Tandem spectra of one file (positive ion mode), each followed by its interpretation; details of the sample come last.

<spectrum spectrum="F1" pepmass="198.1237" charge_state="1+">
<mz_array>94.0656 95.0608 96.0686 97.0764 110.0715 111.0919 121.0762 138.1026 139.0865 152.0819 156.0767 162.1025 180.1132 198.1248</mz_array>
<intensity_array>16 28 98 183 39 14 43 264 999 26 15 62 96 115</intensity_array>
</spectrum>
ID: The ion is C9H16N3O2+. Observed at 38 s.
Annotated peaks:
  m/z 198.1248 precursor
  m/z 180.1132 C9H14N3O+ (loss of H2O)
  m/z 162.1025 C9H12N3+ (loss of 2 H2O)
  m/z 139.0865 C7H11N2O+ (loss of C2H5NO)
  m/z 138.1026 C7H12N3+ (loss of C2H4O2)
  m/z 121.0762 C7H9N2+ (loss of C2H7NO2)
  m/z 97.0764 C5H9N2+

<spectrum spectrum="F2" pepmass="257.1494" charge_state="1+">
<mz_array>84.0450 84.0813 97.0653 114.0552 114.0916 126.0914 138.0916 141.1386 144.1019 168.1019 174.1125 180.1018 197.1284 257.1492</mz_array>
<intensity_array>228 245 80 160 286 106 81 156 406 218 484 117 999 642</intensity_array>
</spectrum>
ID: The ion is C12H21N2O4+. Observed at 40 s.
Annotated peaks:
  m/z 257.1492 precursor
  m/z 197.1284 C10H17N2O2+ (loss of C2H4O2)
  m/z 180.1018 C10H14NO2+ (loss of C2H7NO2)
  m/z 174.1125 C8H16NO3+ (loss of C4H5NO)
  m/z 168.1019 C9H14NO2+ (loss of C3H7NO2)
  m/z 144.1019 C7H14NO2+
  m/z 141.1386 C8H17N2+
  m/z 138.0916 C8H12NO+
  m/z 126.0914 C7H12NO+
  m/z 114.0916 C6H12NO+
  m/z 114.0552 C5H8NO2+
  m/z 97.0653 C6H9O+
  m/z 84.0813 C5H10N+
  m/z 84.0450 C4H6NO+

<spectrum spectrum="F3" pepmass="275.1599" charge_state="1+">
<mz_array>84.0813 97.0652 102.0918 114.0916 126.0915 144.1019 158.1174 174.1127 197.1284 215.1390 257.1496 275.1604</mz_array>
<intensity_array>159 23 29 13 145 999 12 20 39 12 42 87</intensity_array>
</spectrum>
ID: Likely formula C12H22N2O5 ([M+H]+, ion C12H23N2O5+). Likely class: Carboxylic acids and derivatives. Observed at 40 s.
Annotated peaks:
  m/z 275.1604 precursor
  m/z 257.1496 C12H21N2O4+ (loss of H2O)
  m/z 144.1019 C7H14NO2+
  m/z 126.0915 C7H12NO+
  m/z 84.0813 C5H10N+

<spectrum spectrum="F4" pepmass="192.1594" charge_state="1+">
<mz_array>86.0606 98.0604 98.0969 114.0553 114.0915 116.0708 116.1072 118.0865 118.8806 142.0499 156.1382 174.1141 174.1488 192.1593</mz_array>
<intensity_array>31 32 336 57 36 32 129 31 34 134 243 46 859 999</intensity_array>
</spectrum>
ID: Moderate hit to Triisopropanolamine, CC(O)CN(CC(C)O)CC(C)O; C9H21NO3 as [M+H]+. The formula is firmer than the structure. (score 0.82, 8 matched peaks). Observed at 41 s.
Annotated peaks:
  m/z 192.1593 precursor
  m/z 174.1488 C9H20NO2+ (loss of H2O)
  m/z 156.1382 C9H18NO+ (loss of 2 H2O)
  m/z 116.1072 C6H14NO+ (loss of C3H8O2)
  m/z 114.0915 C6H12NO+ (loss of C3H10O2)
  m/z 98.0969 C6H12N+ (loss of C3H10O3)

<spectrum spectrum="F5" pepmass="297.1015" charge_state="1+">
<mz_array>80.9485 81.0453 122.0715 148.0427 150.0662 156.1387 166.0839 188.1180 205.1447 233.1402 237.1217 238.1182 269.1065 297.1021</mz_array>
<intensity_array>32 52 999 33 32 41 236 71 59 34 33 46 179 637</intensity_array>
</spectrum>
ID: The ion is C12H17N4O3S+. Likely class: Diazines. Observed at 42 s.
Annotated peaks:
  m/z 297.1021 precursor
  m/z 269.1065 C11H17N4O2S+ (loss of CO)
  m/z 238.1182 C11H16N3O3+ (loss of CHNS)
  m/z 205.1447 C11H17N4+ (loss of CO3S)
  m/z 188.1180 C11H14N3+
  m/z 122.0715 C6H8N3+
  m/z 81.0453 C4H5N2+

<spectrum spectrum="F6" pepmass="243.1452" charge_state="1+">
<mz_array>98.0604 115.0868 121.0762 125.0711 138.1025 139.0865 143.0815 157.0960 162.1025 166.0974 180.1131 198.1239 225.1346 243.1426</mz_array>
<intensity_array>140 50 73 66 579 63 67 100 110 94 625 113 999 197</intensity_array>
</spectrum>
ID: Tentative composition C10H19N4O3+. Observed at 42 s.
Annotated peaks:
  m/z 225.1346 C10H17N4O2+ (loss of H2O)
  m/z 198.1239 C9H16N3O2+ (loss of CH3NO)
  m/z 180.1131 C9H14N3O+ (loss of CH5NO2)
  m/z 166.0974 C8H12N3O+ (loss of C2H7NO2)
  m/z 162.1025 C9H12N3+ (loss of CH7NO3)
  m/z 143.0815 C6H11N2O2+
  m/z 139.0865 C7H11N2O+
  m/z 138.1025 C7H12N3+
  m/z 125.0711 C6H9N2O+
  m/z 121.0762 C7H9N2+
  m/z 115.0868 C5H11N2O+
  m/z 98.0604 C5H8NO+

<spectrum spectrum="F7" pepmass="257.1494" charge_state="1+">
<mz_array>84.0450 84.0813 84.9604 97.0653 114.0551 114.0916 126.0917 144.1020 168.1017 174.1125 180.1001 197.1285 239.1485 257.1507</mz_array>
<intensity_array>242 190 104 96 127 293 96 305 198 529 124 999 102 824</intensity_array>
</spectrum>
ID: The ion is C12H21N2O4+. Observed at 45 s.
Annotated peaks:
  m/z 257.1507 precursor
  m/z 197.1285 C10H17N2O2+ (loss of C2H4O2)
  m/z 174.1125 C8H16NO3+ (loss of C4H5NO)
  m/z 168.1017 C9H14NO2+ (loss of C3H7NO2)
  m/z 144.1020 C7H14NO2+
  m/z 126.0917 C7H12NO+
  m/z 114.0916 C6H12NO+
  m/z 114.0551 C5H8NO2+
  m/z 97.0653 C6H9O+
  m/z 84.0813 C5H10N+
  m/z 84.0450 C4H6NO+

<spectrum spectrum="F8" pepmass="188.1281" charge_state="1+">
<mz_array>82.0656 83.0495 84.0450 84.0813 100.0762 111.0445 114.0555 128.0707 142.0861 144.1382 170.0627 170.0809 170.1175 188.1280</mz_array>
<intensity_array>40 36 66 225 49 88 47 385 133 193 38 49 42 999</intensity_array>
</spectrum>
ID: The ion is C9H18NO3+. Observed at 46 s.
Annotated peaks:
  m/z 188.1280 precursor
  m/z 170.1175 C9H16NO2+ (loss of H2O)
  m/z 144.1382 C8H18NO+ (loss of CO2)
  m/z 142.0861 C7H12NO2+ (loss of C2H6O)
  m/z 128.0707 C6H10NO2+ (loss of C3H8O)
  m/z 114.0555 C5H8NO2+ (loss of C4H10O)
  m/z 111.0445 C6H7O2+ (loss of C3H11NO)
  m/z 100.0762 C5H10NO+ (loss of C4H8O2)
  m/z 84.0813 C5H10N+
  m/z 84.0450 C4H6NO+
  m/z 83.0495 C5H7O+
  m/z 82.0656 C5H8N+

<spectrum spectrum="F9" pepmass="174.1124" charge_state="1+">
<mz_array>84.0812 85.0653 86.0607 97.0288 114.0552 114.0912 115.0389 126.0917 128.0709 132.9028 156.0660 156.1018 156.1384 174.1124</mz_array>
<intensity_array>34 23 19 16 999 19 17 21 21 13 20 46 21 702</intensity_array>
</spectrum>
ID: The ion is C8H16NO3+. Observed at 48 s.
Annotated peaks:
  m/z 174.1124 precursor
  m/z 156.1018 C8H14NO2+ (loss of H2O)
  m/z 114.0552 C5H8NO2+ (loss of C3H8O)

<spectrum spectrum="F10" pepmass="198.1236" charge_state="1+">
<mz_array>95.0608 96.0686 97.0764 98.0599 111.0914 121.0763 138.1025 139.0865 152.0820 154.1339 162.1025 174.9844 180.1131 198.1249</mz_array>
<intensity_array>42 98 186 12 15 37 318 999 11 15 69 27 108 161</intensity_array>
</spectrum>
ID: The ion is C9H16N3O2+. Observed at 49 s.
Annotated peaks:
  m/z 198.1249 precursor
  m/z 180.1131 C9H14N3O+ (loss of H2O)
  m/z 162.1025 C9H12N3+ (loss of 2 H2O)
  m/z 139.0865 C7H11N2O+ (loss of C2H5NO)
  m/z 138.1025 C7H12N3+ (loss of C2H4O2)
  m/z 97.0764 C5H9N2+
  m/z 95.0608 C5H7N2+

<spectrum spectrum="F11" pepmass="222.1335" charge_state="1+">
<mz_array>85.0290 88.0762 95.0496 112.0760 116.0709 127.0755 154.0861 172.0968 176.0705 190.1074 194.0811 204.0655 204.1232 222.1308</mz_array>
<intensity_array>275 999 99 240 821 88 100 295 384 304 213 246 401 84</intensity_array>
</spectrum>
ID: The ion is C9H20NO5+. Observed at 50 s.
Annotated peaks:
  m/z 204.1232 C9H18NO4+ (loss of H2O)
  m/z 190.1074 C8H16NO4+ (loss of CH4O)
  m/z 172.0968 C8H14NO3+ (loss of CH6O2)
  m/z 154.0861 C8H12NO2+ (loss of CH8O3)
  m/z 127.0755 C7H11O2+ (loss of C2H9NO3)
  m/z 116.0709 C5H10NO2+
  m/z 112.0760 C6H10NO+
  m/z 95.0496 C6H7O+
  m/z 88.0762 C4H10NO+
  m/z 85.0290 C4H5O2+

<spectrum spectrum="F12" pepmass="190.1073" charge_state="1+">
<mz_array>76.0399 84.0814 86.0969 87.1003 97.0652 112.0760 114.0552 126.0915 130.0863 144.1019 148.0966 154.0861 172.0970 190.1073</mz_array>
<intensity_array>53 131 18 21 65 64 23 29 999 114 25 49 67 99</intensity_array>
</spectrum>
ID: The ion is C8H16NO4+. Likely class: Carboxylic acids and derivatives. Observed at 59 s.
Annotated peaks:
  m/z 190.1073 precursor
  m/z 172.0970 C8H14NO3+ (loss of H2O)
  m/z 154.0861 C8H12NO2+ (loss of 2 H2O)
  m/z 144.1019 C7H14NO2+ (loss of CH2O2)
  m/z 130.0863 C6H12NO2+ (loss of C2H4O2)
  m/z 112.0760 C6H10NO+ (loss of C2H6O3)
  m/z 97.0652 C6H9O+ (loss of C2H7NO3)
  m/z 84.0814 C5H10N+
  m/z 76.0399 C2H6NO2+

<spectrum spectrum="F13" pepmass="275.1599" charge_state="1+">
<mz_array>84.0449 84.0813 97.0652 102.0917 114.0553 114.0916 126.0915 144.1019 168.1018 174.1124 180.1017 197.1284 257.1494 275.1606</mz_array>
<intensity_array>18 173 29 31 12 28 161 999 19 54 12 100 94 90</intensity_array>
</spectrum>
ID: Likely formula C12H22N2O5 ([M+H]+, ion C12H23N2O5+). Likely class: Carboxylic acids and derivatives. Observed at 61 s.
Annotated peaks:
  m/z 275.1606 precursor
  m/z 257.1494 C12H21N2O4+ (loss of H2O)
  m/z 197.1284 C10H17N2O2+ (loss of C2H6O3)
  m/z 174.1124 C8H16NO3+
  m/z 144.1019 C7H14NO2+
  m/z 126.0915 C7H12NO+
  m/z 84.0813 C5H10N+

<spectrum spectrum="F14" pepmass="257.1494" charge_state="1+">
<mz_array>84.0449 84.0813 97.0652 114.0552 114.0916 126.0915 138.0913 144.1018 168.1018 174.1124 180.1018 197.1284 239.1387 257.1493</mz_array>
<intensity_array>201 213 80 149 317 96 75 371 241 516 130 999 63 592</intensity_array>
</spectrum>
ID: The ion is C12H21N2O4+. Observed at 62 s.
Annotated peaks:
  m/z 257.1493 precursor
  m/z 239.1387 C12H19N2O3+ (loss of H2O)
  m/z 197.1284 C10H17N2O2+ (loss of C2H4O2)
  m/z 180.1018 C10H14NO2+ (loss of C2H7NO2)
  m/z 174.1124 C8H16NO3+ (loss of C4H5NO)
  m/z 168.1018 C9H14NO2+ (loss of C3H7NO2)
  m/z 144.1018 C7H14NO2+
  m/z 138.0913 C8H12NO+
  m/z 126.0915 C7H12NO+
  m/z 114.0916 C6H12NO+
  m/z 114.0552 C5H8NO2+
  m/z 97.0652 C6H9O+
  m/z 84.0813 C5H10N+
  m/z 84.0449 C4H6NO+

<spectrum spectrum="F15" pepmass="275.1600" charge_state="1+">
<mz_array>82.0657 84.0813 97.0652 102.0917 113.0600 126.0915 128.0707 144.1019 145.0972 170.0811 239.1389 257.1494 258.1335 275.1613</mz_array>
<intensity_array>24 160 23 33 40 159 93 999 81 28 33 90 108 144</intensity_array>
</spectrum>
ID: Likely formula C12H22N2O5 ([M+H]+, ion C12H23N2O5+). Likely class: Carboxylic acids and derivatives. Observed at 67 s.
Annotated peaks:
  m/z 275.1613 precursor
  m/z 258.1335 C12H20NO5+ (loss of NH3)
  m/z 257.1494 C12H21N2O4+ (loss of H2O)
  m/z 145.0972 C6H13N2O2+
  m/z 144.1019 C7H14NO2+
  m/z 128.0707 C6H10NO2+
  m/z 126.0915 C7H12NO+
  m/z 84.0813 C5H10N+

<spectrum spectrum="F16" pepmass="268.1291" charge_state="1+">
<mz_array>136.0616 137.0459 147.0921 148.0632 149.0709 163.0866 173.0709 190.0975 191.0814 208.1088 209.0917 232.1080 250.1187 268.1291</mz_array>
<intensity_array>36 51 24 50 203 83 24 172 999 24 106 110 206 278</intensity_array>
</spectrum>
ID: Tentative composition C12H18N3O4+. Observed at 67 s.
Annotated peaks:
  m/z 268.1291 precursor
  m/z 250.1187 C12H16N3O3+ (loss of H2O)
  m/z 232.1080 C12H14N3O2+ (loss of 2 H2O)
  m/z 209.0917 C10H13N2O3+ (loss of C2H5NO)
  m/z 191.0814 C10H11N2O2+ (loss of C2H7NO2)
  m/z 190.0975 C10H12N3O+ (loss of C2H6O3)
  m/z 163.0866 C9H11N2O+
  m/z 149.0709 C8H9N2O+

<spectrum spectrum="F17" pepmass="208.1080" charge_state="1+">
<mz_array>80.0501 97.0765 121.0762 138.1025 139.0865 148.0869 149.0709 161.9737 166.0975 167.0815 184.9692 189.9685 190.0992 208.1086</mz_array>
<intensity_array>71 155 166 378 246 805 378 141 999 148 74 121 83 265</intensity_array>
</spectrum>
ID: The ion is C10H14N3O2+. Observed at 67 s.
Annotated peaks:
  m/z 208.1086 precursor
  m/z 167.0815 C8H11N2O2+ (loss of C2H3N)
  m/z 166.0975 C8H12N3O+ (loss of C2H2O)
  m/z 149.0709 C8H9N2O+ (loss of C2H5NO)
  m/z 148.0869 C8H10N3+ (loss of C2H4O2)
  m/z 139.0865 C7H11N2O+ (loss of C3H3NO)
  m/z 138.1025 C7H12N3+ (loss of C3H2O2)
  m/z 121.0762 C7H9N2+ (loss of C3H5NO2)
  m/z 97.0765 C5H9N2+
  m/z 80.0501 C5H6N+

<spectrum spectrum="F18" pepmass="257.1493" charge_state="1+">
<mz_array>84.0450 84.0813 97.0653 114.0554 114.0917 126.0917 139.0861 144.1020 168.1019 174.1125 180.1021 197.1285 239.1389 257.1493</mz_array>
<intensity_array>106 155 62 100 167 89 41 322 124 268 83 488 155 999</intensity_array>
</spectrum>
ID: The ion is C12H21N2O4+. Observed at 68 s.
Annotated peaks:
  m/z 257.1493 precursor
  m/z 239.1389 C12H19N2O3+ (loss of H2O)
  m/z 197.1285 C10H17N2O2+ (loss of C2H4O2)
  m/z 180.1021 C10H14NO2+ (loss of C2H7NO2)
  m/z 174.1125 C8H16NO3+ (loss of C4H5NO)
  m/z 168.1019 C9H14NO2+ (loss of C3H7NO2)
  m/z 144.1020 C7H14NO2+
  m/z 139.0861 C7H11N2O+
  m/z 126.0917 C7H12NO+
  m/z 114.0917 C6H12NO+
  m/z 114.0554 C5H8NO2+
  m/z 97.0653 C6H9O+
  m/z 84.0813 C5H10N+
  m/z 84.0450 C4H6NO+

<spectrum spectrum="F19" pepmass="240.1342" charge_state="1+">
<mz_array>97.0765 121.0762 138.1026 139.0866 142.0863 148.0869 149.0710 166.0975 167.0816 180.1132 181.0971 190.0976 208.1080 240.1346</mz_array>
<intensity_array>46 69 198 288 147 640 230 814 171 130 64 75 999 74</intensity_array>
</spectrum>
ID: Tentative composition C11H18N3O3+. Observed at 69 s.
Annotated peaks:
  m/z 240.1346 precursor
  m/z 208.1080 C10H14N3O2+ (loss of CH4O)
  m/z 190.0976 C10H12N3O+ (loss of CH6O2)
  m/z 181.0971 C9H13N2O2+ (loss of C2H5NO)
  m/z 180.1132 C9H14N3O+ (loss of C2H4O2)
  m/z 167.0816 C8H11N2O2+ (loss of C3H7NO)
  m/z 166.0975 C8H12N3O+ (loss of C3H6O2)
  m/z 149.0710 C8H9N2O+ (loss of C3H9NO2)
  m/z 148.0869 C8H10N3+ (loss of C3H8O3)
  m/z 142.0863 C7H12NO2+ (loss of C4H6N2O)
  m/z 139.0866 C7H11N2O+
  m/z 138.1026 C7H12N3+
  m/z 121.0762 C7H9N2+
  m/z 97.0765 C5H9N2+

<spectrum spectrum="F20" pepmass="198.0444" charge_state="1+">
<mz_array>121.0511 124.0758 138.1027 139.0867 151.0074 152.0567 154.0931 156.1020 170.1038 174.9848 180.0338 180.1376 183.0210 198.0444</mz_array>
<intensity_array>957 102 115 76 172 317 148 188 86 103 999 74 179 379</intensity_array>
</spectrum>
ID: Likely formula C6H7N5OS ([M+H]+, ion C6H8N5OS+). Observed at 69 s.
Annotated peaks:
  m/z 198.0444 precursor
  m/z 183.0210 C5H5N5OS+•
  m/z 180.0338 C6H6N5S+ (loss of H2O)
  m/z 152.0567 C5H6N5O+ (loss of CH2S)
  m/z 151.0074 C5H3N4S+ (loss of CH5NO)
  m/z 121.0511 C5H5N4+ (loss of CH3NOS)
Possible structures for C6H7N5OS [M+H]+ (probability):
  2-methylsulfinyl-7H-purin-6-amine, CS(=O)c1nc(N)c2[nH]cnc2n1: 0.09
  C[S+]([O-])c1nc(N)nc2[nH]cnc12 (in silico): 0.03
  other: 0.88

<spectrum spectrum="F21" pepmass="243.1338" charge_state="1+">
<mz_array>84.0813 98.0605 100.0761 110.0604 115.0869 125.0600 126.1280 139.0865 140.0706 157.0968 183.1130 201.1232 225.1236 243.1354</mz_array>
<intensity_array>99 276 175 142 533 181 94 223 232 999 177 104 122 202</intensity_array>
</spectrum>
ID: The ion is C11H19N2O4+. Observed at 72 s.
Annotated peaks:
  m/z 243.1354 precursor
  m/z 225.1236 C11H17N2O3+ (loss of H2O)
  m/z 201.1232 C9H17N2O3+ (loss of C2H2O)
  m/z 183.1130 C9H15N2O2+ (loss of C2H4O2)
  m/z 157.0968 C7H13N2O2+ (loss of C4H6O2)
  m/z 140.0706 C7H10NO2+
  m/z 139.0865 C7H11N2O+
  m/z 126.1280 C8H16N+
  m/z 125.0600 C7H9O2+
  m/z 115.0869 C5H11N2O+
  m/z 110.0604 C6H8NO+
  m/z 100.0761 C5H10NO+
  m/z 98.0605 C5H8NO+
  m/z 84.0813 C5H10N+

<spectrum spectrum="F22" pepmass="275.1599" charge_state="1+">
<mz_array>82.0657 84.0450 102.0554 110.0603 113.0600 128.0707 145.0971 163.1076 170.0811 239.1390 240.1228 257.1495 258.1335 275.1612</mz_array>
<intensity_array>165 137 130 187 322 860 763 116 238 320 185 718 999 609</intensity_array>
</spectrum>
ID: Likely formula C12H22N2O5 ([M+H]+, ion C12H23N2O5+). Observed at 73 s.
Annotated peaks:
  m/z 275.1612 precursor
  m/z 258.1335 C12H20NO5+ (loss of NH3)
  m/z 257.1495 C12H21N2O4+ (loss of H2O)
  m/z 240.1228 C12H18NO4+ (loss of H2O + NH3)
  m/z 239.1390 C12H19N2O3+ (loss of 2 H2O)
  m/z 170.0811 C8H12NO3+
  m/z 163.1076 C6H15N2O3+
  m/z 145.0971 C6H13N2O2+
  m/z 128.0707 C6H10NO2+
  m/z 113.0600 C6H9O2+
  m/z 110.0603 C6H8NO+
  m/z 102.0554 C4H8NO2+
  m/z 84.0450 C4H6NO+
  m/z 82.0657 C5H8N+

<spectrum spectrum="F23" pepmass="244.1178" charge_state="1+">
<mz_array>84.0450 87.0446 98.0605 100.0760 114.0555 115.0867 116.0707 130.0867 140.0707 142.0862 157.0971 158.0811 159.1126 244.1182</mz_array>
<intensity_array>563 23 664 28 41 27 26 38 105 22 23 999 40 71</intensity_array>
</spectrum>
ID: The ion is C11H18NO5+. Likely class: Carboxylic acids and derivatives. Observed at 73 s.
Annotated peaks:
  m/z 244.1182 precursor
  m/z 158.0811 C7H12NO3+ (loss of C4H6O2)
  m/z 140.0707 C7H10NO2+
  m/z 114.0555 C5H8NO2+
  m/z 98.0605 C5H8NO+
  m/z 84.0450 C4H6NO+

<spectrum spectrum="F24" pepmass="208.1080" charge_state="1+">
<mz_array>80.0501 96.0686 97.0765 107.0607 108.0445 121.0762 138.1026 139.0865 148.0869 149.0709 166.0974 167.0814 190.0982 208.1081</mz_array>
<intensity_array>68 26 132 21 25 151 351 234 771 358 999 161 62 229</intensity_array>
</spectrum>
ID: The ion is C10H14N3O2+. Observed at 79 s.
Annotated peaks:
  m/z 208.1081 precursor
  m/z 190.0982 C10H12N3O+ (loss of H2O)
  m/z 167.0814 C8H11N2O2+ (loss of C2H3N)
  m/z 166.0974 C8H12N3O+ (loss of C2H2O)
  m/z 149.0709 C8H9N2O+ (loss of C2H5NO)
  m/z 148.0869 C8H10N3+ (loss of C2H4O2)
  m/z 139.0865 C7H11N2O+ (loss of C3H3NO)
  m/z 138.1026 C7H12N3+ (loss of C3H2O2)
  m/z 121.0762 C7H9N2+ (loss of C3H5NO2)
  m/z 97.0765 C5H9N2+
  m/z 80.0501 C5H6N+

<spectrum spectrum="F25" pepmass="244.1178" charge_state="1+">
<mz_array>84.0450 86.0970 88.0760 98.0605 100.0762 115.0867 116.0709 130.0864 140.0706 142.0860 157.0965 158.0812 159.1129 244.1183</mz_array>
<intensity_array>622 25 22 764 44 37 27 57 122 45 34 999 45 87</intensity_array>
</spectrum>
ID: The ion is C11H18NO5+. Likely class: Carboxylic acids and derivatives. Observed at 79 s.
Annotated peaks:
  m/z 244.1183 precursor
  m/z 158.0812 C7H12NO3+ (loss of C4H6O2)
  m/z 142.0860 C7H12NO2+
  m/z 140.0706 C7H10NO2+
  m/z 130.0864 C6H12NO2+
  m/z 100.0762 C5H10NO+
  m/z 98.0605 C5H8NO+
  m/z 84.0450 C4H6NO+

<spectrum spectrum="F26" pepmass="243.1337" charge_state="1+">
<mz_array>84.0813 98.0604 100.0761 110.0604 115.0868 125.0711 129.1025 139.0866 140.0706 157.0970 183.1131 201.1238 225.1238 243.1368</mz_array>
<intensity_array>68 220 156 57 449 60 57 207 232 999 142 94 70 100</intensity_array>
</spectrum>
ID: The ion is C11H19N2O4+. Observed at 79 s.
Annotated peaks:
  m/z 243.1368 precursor
  m/z 225.1238 C11H17N2O3+ (loss of H2O)
  m/z 201.1238 C9H17N2O3+ (loss of C2H2O)
  m/z 183.1131 C9H15N2O2+ (loss of C2H4O2)
  m/z 157.0970 C7H13N2O2+ (loss of C4H6O2)
  m/z 140.0706 C7H10NO2+
  m/z 139.0866 C7H11N2O+
  m/z 129.1025 C6H13N2O+
  m/z 125.0711 C6H9N2O+
  m/z 115.0868 C5H11N2O+
  m/z 110.0604 C6H8NO+
  m/z 100.0761 C5H10NO+
  m/z 98.0604 C5H8NO+
  m/z 84.0813 C5H10N+

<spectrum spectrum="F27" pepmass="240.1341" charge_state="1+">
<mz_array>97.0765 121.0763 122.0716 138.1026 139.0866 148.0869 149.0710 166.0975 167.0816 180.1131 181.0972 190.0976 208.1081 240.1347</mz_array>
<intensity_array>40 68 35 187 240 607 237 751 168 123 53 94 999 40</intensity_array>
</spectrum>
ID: Tentative composition C11H18N3O3+. Observed at 80 s.
Annotated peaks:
  m/z 240.1347 precursor
  m/z 208.1081 C10H14N3O2+ (loss of CH4O)
  m/z 190.0976 C10H12N3O+ (loss of CH6O2)
  m/z 181.0972 C9H13N2O2+ (loss of C2H5NO)
  m/z 180.1131 C9H14N3O+ (loss of C2H4O2)
  m/z 167.0816 C8H11N2O2+ (loss of C3H7NO)
  m/z 166.0975 C8H12N3O+ (loss of C3H6O2)
  m/z 149.0710 C8H9N2O+ (loss of C3H9NO2)
  m/z 148.0869 C8H10N3+ (loss of C3H8O3)
  m/z 139.0866 C7H11N2O+
  m/z 138.1026 C7H12N3+
  m/z 121.0763 C7H9N2+
  m/z 97.0765 C5H9N2+

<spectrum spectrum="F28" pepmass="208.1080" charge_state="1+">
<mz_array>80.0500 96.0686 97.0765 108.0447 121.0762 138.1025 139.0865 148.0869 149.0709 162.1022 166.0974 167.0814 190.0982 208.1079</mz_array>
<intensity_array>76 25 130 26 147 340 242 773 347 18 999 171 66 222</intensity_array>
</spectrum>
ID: The ion is C10H14N3O2+. Observed at 84 s.
Annotated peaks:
  m/z 208.1079 precursor
  m/z 190.0982 C10H12N3O+ (loss of H2O)
  m/z 167.0814 C8H11N2O2+ (loss of C2H3N)
  m/z 166.0974 C8H12N3O+ (loss of C2H2O)
  m/z 149.0709 C8H9N2O+ (loss of C2H5NO)
  m/z 148.0869 C8H10N3+ (loss of C2H4O2)
  m/z 139.0865 C7H11N2O+ (loss of C3H3NO)
  m/z 138.1025 C7H12N3+ (loss of C3H2O2)
  m/z 121.0762 C7H9N2+ (loss of C3H5NO2)
  m/z 97.0765 C5H9N2+
  m/z 80.0500 C5H6N+

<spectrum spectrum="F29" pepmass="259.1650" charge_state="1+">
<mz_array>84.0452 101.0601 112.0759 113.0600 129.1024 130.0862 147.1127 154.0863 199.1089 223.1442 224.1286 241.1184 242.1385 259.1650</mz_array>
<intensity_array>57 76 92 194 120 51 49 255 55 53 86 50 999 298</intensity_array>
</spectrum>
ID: Likely formula C12H22N2O4 ([M+H]+, ion C12H23N2O4+). Observed at 85 s.
Annotated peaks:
  m/z 259.1650 precursor
  m/z 242.1385 C12H20NO4+ (loss of NH3)
  m/z 224.1286 C12H18NO3+ (loss of H2O + NH3)
  m/z 223.1442 C12H19N2O2+ (loss of 2 H2O)
  m/z 199.1089 C9H15N2O3+ (loss of C3H8O)
  m/z 154.0863 C8H12NO2+
  m/z 147.1127 C6H15N2O2+
  m/z 130.0862 C6H12NO2+
  m/z 129.1024 C6H13N2O+
  m/z 113.0600 C6H9O2+
  m/z 112.0759 C6H10NO+
  m/z 101.0601 C5H9O2+
  m/z 84.0452 C4H6NO+

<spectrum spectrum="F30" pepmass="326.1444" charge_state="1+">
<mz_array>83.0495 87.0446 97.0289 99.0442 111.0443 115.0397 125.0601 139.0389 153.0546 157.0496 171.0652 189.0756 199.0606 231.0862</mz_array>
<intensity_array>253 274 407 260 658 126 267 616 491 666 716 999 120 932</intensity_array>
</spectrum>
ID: Likely formula C12H20O9 ([M+NH4]+, ion C12H24NO9+). Observed at 88 s.
Annotated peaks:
  m/z 231.0862 C10H15O6+ (loss of C2H9NO3)
  m/z 199.0606 C9H11O5+
  m/z 189.0756 C8H13O5+
  m/z 171.0652 C8H11O4+
  m/z 157.0496 C7H9O4+
  m/z 153.0546 C8H9O3+
  m/z 139.0389 C7H7O3+
  m/z 125.0601 C7H9O2+
  m/z 115.0397 C5H7O3+
  m/z 111.0443 C6H7O2+
  m/z 99.0442 C5H7O2+
  m/z 97.0289 C5H5O2+
  m/z 87.0446 C4H7O2+
  m/z 83.0495 C5H7O+

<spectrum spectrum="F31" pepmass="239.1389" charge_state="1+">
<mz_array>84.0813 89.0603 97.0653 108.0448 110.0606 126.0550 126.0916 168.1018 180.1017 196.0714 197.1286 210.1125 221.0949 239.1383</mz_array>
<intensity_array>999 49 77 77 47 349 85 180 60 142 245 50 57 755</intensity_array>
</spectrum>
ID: Tentative composition C12H19N2O3+. Observed at 90 s.
Annotated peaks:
  m/z 239.1383 precursor
  m/z 210.1125 C11H16NO3+ (loss of CH3N)
  m/z 197.1286 C10H17N2O2+ (loss of C2H2O)
  m/z 180.1017 C10H14NO2+ (loss of C2H5NO)
  m/z 168.1018 C9H14NO2+ (loss of C3H5NO)
  m/z 126.0916 C7H12NO+
  m/z 126.0550 C6H8NO2+
  m/z 110.0606 C6H8NO+
  m/z 108.0448 C6H6NO+
  m/z 97.0653 C6H9O+
  m/z 84.0813 C5H10N+

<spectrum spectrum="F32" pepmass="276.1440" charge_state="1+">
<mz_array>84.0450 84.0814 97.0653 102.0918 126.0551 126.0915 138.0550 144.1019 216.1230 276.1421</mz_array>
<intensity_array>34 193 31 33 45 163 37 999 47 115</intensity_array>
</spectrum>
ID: Tentative composition C12H22NO6+. Observed at 95 s.
Annotated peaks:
  m/z 276.1421 precursor
  m/z 216.1230 C10H18NO4+ (loss of C2H4O2)
  m/z 144.1019 C7H14NO2+
  m/z 126.0915 C7H12NO+
  m/z 126.0551 C6H8NO2+
  m/z 84.0814 C5H10N+

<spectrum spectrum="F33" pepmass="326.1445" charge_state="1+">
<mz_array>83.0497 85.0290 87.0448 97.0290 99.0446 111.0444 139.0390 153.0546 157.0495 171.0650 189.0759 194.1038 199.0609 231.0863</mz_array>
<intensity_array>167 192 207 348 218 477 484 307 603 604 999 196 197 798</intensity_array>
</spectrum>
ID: Likely formula C12H20O9 ([M+NH4]+, ion C12H24NO9+). Observed at 99 s.
Annotated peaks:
  m/z 231.0863 C10H15O6+ (loss of C2H9NO3)
  m/z 199.0609 C9H11O5+
  m/z 189.0759 C8H13O5+
  m/z 171.0650 C8H11O4+
  m/z 157.0495 C7H9O4+
  m/z 153.0546 C8H9O3+
  m/z 139.0390 C7H7O3+
  m/z 111.0444 C6H7O2+
  m/z 99.0446 C5H7O2+
  m/z 97.0290 C5H5O2+
  m/z 87.0448 C4H7O2+
  m/z 85.0290 C4H5O2+
  m/z 83.0497 C5H7O+

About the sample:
Source given for the study: environmental samples
Instrument: Q Exactive
Preparation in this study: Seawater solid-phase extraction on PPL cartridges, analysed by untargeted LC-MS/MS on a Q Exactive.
Extract: PPL solid-phase extraction
Material: coastal sea water DOM
Project: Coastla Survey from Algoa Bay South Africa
